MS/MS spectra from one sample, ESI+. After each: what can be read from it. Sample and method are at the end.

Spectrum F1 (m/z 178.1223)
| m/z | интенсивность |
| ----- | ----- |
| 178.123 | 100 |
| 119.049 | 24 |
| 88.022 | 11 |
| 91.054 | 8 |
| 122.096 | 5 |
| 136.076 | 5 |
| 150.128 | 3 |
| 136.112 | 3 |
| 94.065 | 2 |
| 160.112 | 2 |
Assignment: The ion is C11H16NO+. RT 232 s.
Peak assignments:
  91.054 C7H7+
  94.065 C6H8N+
  119.049 C8H7O+
  122.096 C8H12N+
  136.076 C8H10NO+
  136.112 C9H14N+
  150.128 C10H16N+
  160.112 C11H14N+
  178.123 C11H16NO+ precursor
Ranked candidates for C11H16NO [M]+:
  trimethyl(phenacyl)azanium, C[N+](C)(C)CC(=O)c1ccccc1: 0.15
  (2-formylphenyl)methyl-trimethylazanium, C[N+](C)(C)Cc1ccccc1C=O: 0.05
  not listed: 0.80

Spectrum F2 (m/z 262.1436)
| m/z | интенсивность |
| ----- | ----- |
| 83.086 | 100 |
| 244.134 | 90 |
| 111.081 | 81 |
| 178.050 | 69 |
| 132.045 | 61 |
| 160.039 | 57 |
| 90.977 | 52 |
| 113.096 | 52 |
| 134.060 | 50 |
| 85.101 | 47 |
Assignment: Likely formula C15H19NO3 ([M+H]+, ion C15H20NO3+). RT 226 s.
Peak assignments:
  83.086 C6H11+
  85.101 C6H13+
  111.081 C7H11O+
  113.096 C7H13O+
  132.045 C8H6NO+
  134.060 C8H8NO+
  160.039 C9H6NO2+
  178.050 C9H8NO3+
  244.134 C15H18NO2+

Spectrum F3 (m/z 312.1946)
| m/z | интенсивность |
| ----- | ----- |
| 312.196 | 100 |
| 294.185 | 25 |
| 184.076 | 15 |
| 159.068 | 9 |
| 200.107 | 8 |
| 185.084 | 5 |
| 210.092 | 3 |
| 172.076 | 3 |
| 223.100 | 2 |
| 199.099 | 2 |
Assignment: Formula only (level 4): C20H25NO2, [M+H]+. RT 234 s.
Peak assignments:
  159.068 C10H9NO+•
  172.076 C11H10NO+
  184.076 C12H10NO+
  185.084 C12H11NO+•
  200.107 C13H14NO+
  210.092 C14H12NO+
  294.185 C20H24NO+
  312.196 C20H26NO2+ precursor

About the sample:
Species: Homo sapiens
MS platform: Q Exactive
Clinical group: no disease reported
Extract: methanol-water (1:1)
Method: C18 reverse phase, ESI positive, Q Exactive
Material: tooth powder
Study: phase2 1000 teeth
Repository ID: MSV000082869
